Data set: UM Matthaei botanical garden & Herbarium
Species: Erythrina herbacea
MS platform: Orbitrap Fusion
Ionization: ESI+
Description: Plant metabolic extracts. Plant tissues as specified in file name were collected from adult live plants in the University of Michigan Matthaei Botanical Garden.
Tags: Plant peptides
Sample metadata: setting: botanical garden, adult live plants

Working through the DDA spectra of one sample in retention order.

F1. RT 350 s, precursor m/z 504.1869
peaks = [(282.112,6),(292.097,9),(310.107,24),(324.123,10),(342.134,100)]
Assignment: Ion formula C25H30NO10+; adduct and structure open. Confidence 0.95.
Peak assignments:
- m/z 282.112 C17H16NO3+
- m/z 292.097 C18H14NO3+
- m/z 310.107 C18H16NO4+
- m/z 324.123 C19H18NO4+
- m/z 342.134 C19H20NO5+

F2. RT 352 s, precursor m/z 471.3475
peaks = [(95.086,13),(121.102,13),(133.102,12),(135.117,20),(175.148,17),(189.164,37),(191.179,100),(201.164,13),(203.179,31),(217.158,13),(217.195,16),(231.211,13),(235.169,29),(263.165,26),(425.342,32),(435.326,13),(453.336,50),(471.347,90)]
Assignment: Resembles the [M+H-H2O]+ spectrum of Oleanolic acid (CC1(C)CCC2(C(=O)O)CCC3(C)C(=CCC4C5(C)CCC(O)C(C)(C)C5CCC43C)C2C1, m/z 439.3571); the precursor differs by +O2. That gives C30H47O4+. The scaffold is a hypothesis.
Peak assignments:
- m/z 95.086 C7H11+
- m/z 121.102 C9H13+
- m/z 133.102 C10H13+
- m/z 135.117 C10H15+
- m/z 175.148 C13H19+
- m/z 189.164 C14H21+
- m/z 191.179 C14H23+
- m/z 201.164 C15H21+
- m/z 203.179 C15H23+
- m/z 217.195 C16H25+
- m/z 231.211 C17H27+
- m/z 235.169 C15H23O2+
- m/z 263.165 C16H23O3+
- m/z 425.342 C29H45O2+
- m/z 471.347 C30H47O4+ (precursor)

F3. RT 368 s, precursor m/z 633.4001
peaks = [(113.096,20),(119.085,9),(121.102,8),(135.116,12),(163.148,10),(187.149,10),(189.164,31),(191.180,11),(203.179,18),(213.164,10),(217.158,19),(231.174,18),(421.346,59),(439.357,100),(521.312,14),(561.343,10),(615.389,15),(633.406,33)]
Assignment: Ion formula C36H57O9+; adduct and structure open. Confidence 0.90.
Peak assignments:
- m/z 113.096 C7H13O+
- m/z 119.085 C9H11+
- m/z 121.102 C9H13+
- m/z 135.116 C10H15+
- m/z 163.148 C12H19+
- m/z 187.149 C14H19+
- m/z 189.164 C14H21+
- m/z 191.180 C14H23+
- m/z 203.179 C15H23+
- m/z 213.164 C16H21+
- m/z 217.158 C15H21O+
- m/z 231.174 C16H23O+
- m/z 421.346 C30H45O+
- m/z 439.357 C30H47O2+
- m/z 521.312 C29H45O8+
- m/z 561.343 C32H49O8+
- m/z 615.389 C36H55O8+
- m/z 633.406 C36H57O9+ (precursor)

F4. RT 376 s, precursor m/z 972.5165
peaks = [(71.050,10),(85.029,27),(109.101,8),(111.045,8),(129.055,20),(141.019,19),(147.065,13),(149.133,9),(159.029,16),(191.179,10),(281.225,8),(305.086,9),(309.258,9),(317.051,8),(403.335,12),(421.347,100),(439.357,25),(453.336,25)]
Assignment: Ion C48H78NO19+, likely [M+NH4]+ of C48H74O19; structure open. Confidence 0.92.
Peak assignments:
- m/z 71.050 C4H7O+
- m/z 85.029 C4H5O2+
- m/z 109.101 C8H13+
- m/z 111.045 C6H7O2+
- m/z 129.055 C6H9O3+
- m/z 141.019 C6H5O4+
- m/z 147.065 C6H11O4+
- m/z 149.133 C11H17+
- m/z 159.029 C6H7O5+
- m/z 309.258 C23H33+
- m/z 317.051 C12H13O10+
- m/z 403.335 C30H43+
- m/z 421.347 C30H45O+
- m/z 439.357 C30H47O2+
- m/z 453.336 C30H45O3+

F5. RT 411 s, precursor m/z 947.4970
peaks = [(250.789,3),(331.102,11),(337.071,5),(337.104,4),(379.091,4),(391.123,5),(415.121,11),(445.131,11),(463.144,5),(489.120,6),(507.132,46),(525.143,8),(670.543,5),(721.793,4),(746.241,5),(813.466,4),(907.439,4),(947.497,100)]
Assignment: Ion C48H76NaO17+, likely [M+Na]+ of C48H76O17; structure open. Likely class: Organooxygen compounds. Confidence 0.96.
Peak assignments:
- m/z 331.102 C14H19O9+
- m/z 337.071 C19H13O6+
- m/z 391.123 C16H23O11+
- m/z 415.121 C16H24NaO11+
- m/z 463.144 C19H27O13+
- m/z 489.120 C18H26NaO14+
- m/z 507.132 C18H28NaO15+
- m/z 525.143 C18H30NaO16+
- m/z 813.466 C42H69O15+
- m/z 947.497 C48H76NaO17+ (precursor)
Possible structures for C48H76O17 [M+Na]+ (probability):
- CC1OC(OC2C(OC3C(OC4CCC5(C)C(CCC6(C)C5CC=C5C7CC(C)(C)CC(=O)C7(C)CCC56C)C4(C)C)OC(C(=O)O)C(O)C3O)OC(CO)C(O)C2O)C(O)C(O)C1O 47%
- not listed 53%

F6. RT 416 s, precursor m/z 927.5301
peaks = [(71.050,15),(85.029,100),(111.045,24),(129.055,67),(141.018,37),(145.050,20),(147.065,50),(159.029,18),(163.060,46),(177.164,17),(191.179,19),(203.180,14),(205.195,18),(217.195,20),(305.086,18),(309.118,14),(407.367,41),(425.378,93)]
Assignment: [M+H]+ of C48H78O17: CC1OC(OC2C(OC3C(OC4CCC5(C)C(CCC6(C)C5CC=C5C7CC(C)(C)CC(O)C7(C)CCC56C)C4(C)C)OC(C(=O)O)C(O)C3O)OC(CO)C(O)C2O)C(O)C(O)C1O, or an isomer much like it. Likely class: Organooxygen compounds. Confidence 0.90.
Peak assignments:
- m/z 71.050 C4H7O+
- m/z 85.029 C4H5O2+
- m/z 111.045 C6H7O2+
- m/z 129.055 C6H9O3+
- m/z 141.018 C6H5O4+
- m/z 145.050 C6H9O4+
- m/z 147.065 C6H11O4+
- m/z 159.029 C6H7O5+
- m/z 163.060 C6H11O5+
- m/z 177.164 C13H21+
- m/z 191.179 C14H23+
- m/z 203.180 C15H23+
- m/z 205.195 C15H25+
- m/z 217.195 C16H25+
- m/z 309.118 C12H21O9+
- m/z 407.367 C30H47+
- m/z 425.378 C30H49O+
Possible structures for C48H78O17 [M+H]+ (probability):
- CC1OC(OC2C(OC3C(OC4CCC5(C)C(CCC6(C)C5CC=C5C7CC(C)(C)CC(O)C7(C)CCC56C)C4(C)C)OC(C(=O)O)C(O)C3O)OC(CO)C(O)C2O)C(O)C(O)C1O 26%
- not listed 74%

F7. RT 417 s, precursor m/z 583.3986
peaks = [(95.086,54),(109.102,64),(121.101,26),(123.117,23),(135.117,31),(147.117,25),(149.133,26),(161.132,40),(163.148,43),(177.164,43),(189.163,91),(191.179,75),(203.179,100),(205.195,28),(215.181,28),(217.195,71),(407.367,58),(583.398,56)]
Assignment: Tentative composition C36H55O6+. Confidence 0.87.
Peak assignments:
- m/z 95.086 C7H11+
- m/z 109.102 C8H13+
- m/z 121.101 C9H13+
- m/z 123.117 C9H15+
- m/z 135.117 C10H15+
- m/z 147.117 C11H15+
- m/z 149.133 C11H17+
- m/z 161.132 C12H17+
- m/z 163.148 C12H19+
- m/z 177.164 C13H21+
- m/z 189.163 C14H21+
- m/z 191.179 C14H23+
- m/z 203.179 C15H23+
- m/z 205.195 C15H25+
- m/z 215.181 C16H23+
- m/z 217.195 C16H25+
- m/z 407.367 C30H47+
- m/z 583.398 C36H55O6+ (precursor)

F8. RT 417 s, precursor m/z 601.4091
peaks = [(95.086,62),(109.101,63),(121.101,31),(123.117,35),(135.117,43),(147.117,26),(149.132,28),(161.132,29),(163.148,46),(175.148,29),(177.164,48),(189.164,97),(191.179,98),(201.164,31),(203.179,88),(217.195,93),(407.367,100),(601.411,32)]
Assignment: Ion formula C36H57O7+; adduct and structure open. Likely class: Prenol lipids. Confidence 0.99.
Peak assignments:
- m/z 95.086 C7H11+
- m/z 109.101 C8H13+
- m/z 121.101 C9H13+
- m/z 123.117 C9H15+
- m/z 135.117 C10H15+
- m/z 147.117 C11H15+
- m/z 149.132 C11H17+
- m/z 161.132 C12H17+
- m/z 163.148 C12H19+
- m/z 175.148 C13H19+
- m/z 177.164 C13H21+
- m/z 189.164 C14H21+
- m/z 191.179 C14H23+
- m/z 201.164 C15H21+
- m/z 203.179 C15H23+
- m/z 217.195 C16H25+
- m/z 407.367 C30H47+
- m/z 601.411 C36H57O7+ (precursor)
Possible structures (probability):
- CC1(C)CCC2(C(=O)OC3OC(CO)C(O)C(O)C3O)CCC3(C)C(=CCC4C5(C)CCC(O)C(C)(C)C5CCC43C)C2C1 as [M+H-H2O]+ 26%
- Vitalboside A, CC1(C)CCC2(C(=O)O)CCC3(C)C(=CCC4C5(C)CCC(OC6OC(CO)C(O)C(O)C6O)C(C)(C)C5CCC43C)C2C1 as [M+H-H2O]+ 3%
- CC1(C)CCC2(C(=O)O)C(O)CC3(C)C(=CCC4C5(C)CCC(OC(=O)CC(C)(C)C(=O)O)C(C)(C)C5CCC43C)C2C1 as [M+H]+ 3%
- not listed 68%

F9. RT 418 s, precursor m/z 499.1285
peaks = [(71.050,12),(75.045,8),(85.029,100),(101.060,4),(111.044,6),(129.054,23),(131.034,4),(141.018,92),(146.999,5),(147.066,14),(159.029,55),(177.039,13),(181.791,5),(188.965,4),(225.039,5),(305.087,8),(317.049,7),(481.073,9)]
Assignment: Ion formula C18H27O16+; adduct and structure open. Likely class: Organooxygen compounds. Confidence 0.94.
Peak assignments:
- m/z 71.050 C4H7O+
- m/z 75.045 C3H7O2+
- m/z 85.029 C4H5O2+
- m/z 101.060 C5H9O2+
- m/z 111.044 C6H7O2+
- m/z 129.054 C6H9O3+
- m/z 131.034 C5H7O4+
- m/z 141.018 C6H5O4+
- m/z 147.066 C6H11O4+
- m/z 159.029 C6H7O5+
- m/z 177.039 C6H9O6+
- m/z 225.039 C10H9O6+
- m/z 305.087 C12H17O9+

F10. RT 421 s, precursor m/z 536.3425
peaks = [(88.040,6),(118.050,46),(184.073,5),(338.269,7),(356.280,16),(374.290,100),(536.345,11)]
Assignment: Ion C26H50NO10+, likely [M+H]+ of C26H49NO10; structure open. Likely class: Fatty Acyls. Confidence 0.86.
Peak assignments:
- m/z 88.040 C3H6NO2+
- m/z 118.050 C4H8NO3+
- m/z 338.269 C20H36NO3+
- m/z 356.280 C20H38NO4+
- m/z 374.290 C20H40NO5+
- m/z 536.345 C26H50NO10+ (precursor)

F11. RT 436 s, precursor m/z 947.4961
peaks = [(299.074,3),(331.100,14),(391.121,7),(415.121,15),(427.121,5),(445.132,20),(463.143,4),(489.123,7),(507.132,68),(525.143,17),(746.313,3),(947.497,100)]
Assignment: Ion C48H76NaO17+, likely [M+Na]+ of C48H76O17; structure open. Likely class: Organooxygen compounds. Confidence 0.99.
Peak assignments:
- m/z 299.074 C11H16NaO8+
- m/z 331.100 C12H20NaO9+
- m/z 391.121 C14H24NaO11+
- m/z 415.121 C16H24NaO11+
- m/z 427.121 C17H24NaO11+
- m/z 445.132 C17H26NaO12+
- m/z 463.143 C17H28NaO13+
- m/z 489.123 C18H26NaO14+
- m/z 507.132 C18H28NaO15+
- m/z 525.143 C18H30NaO16+
- m/z 947.497 C48H76NaO17+ (precursor)
Possible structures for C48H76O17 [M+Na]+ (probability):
- CC1OC(OC2C(OC3C(OC4CCC5(C)C(CCC6(C)C5CC=C5C7CC(C)(C)CC(=O)C7(C)CCC56C)C4(C)C)OC(C(=O)O)C(O)C3O)OC(CO)C(O)C2O)C(O)C(O)C1O 47%
- not listed 53%

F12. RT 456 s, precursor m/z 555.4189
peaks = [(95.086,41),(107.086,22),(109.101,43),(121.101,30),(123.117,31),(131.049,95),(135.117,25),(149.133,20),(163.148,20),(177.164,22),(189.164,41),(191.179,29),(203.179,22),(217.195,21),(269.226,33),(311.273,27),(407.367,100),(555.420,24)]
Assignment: Ion formula C39H55O2+; adduct and structure open. Likely class: Prenol lipids. Confidence 0.99.
Peak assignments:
- m/z 95.086 C7H11+
- m/z 107.086 C8H11+
- m/z 109.101 C8H13+
- m/z 121.101 C9H13+
- m/z 123.117 C9H15+
- m/z 131.049 C9H7O+
- m/z 135.117 C10H15+
- m/z 149.133 C11H17+
- m/z 163.148 C12H19+
- m/z 177.164 C13H21+
- m/z 189.164 C14H21+
- m/z 191.179 C14H23+
- m/z 203.179 C15H23+
- m/z 217.195 C16H25+
- m/z 269.226 C20H29+
- m/z 311.273 C23H35+
- m/z 407.367 C30H47+
- m/z 555.420 C39H55O2+ (precursor)

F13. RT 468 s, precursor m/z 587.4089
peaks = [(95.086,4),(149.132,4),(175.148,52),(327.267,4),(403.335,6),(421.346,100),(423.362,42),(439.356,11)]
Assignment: Ion formula C39H55O4+; adduct and structure open. Likely class: Prenol lipids. Confidence 0.99.
Peak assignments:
- m/z 95.086 C7H11+
- m/z 149.132 C11H17+
- m/z 175.148 C13H19+
- m/z 421.346 C30H45O+
- m/z 423.362 C30H47O+

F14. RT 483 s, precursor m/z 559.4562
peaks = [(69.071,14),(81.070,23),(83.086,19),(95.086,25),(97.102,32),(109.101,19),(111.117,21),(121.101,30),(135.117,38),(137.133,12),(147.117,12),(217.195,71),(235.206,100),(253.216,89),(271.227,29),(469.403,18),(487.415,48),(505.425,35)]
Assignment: Ion C32H63O7+, likely [M+H]+ of C32H62O7; structure open. Confidence 0.95.
Peak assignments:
- m/z 69.071 C5H9+
- m/z 81.070 C6H9+
- m/z 83.086 C6H11+
- m/z 95.086 C7H11+
- m/z 97.102 C7H13+
- m/z 109.101 C8H13+
- m/z 111.117 C8H15+
- m/z 121.101 C9H13+
- m/z 135.117 C10H15+
- m/z 137.133 C10H17+
- m/z 147.117 C11H15+
- m/z 217.195 C16H25+
- m/z 235.206 C16H27O+
- m/z 253.216 C16H29O2+
- m/z 271.227 C16H31O3+
- m/z 469.403 C32H53O2+
- m/z 487.415 C32H55O3+
- m/z 505.425 C32H57O4+
Possible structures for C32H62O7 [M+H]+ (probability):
- O=C(O)CCCCCCCCC(O)CCCCCCOC(=O)CCCCCCCCC(O)CCCCCCO 17%
- O=C(O)CCCCCCCCC(CCCCCCO)OC(=O)CCCCCCCCC(O)CCCCCCO 6%
- not listed 77%
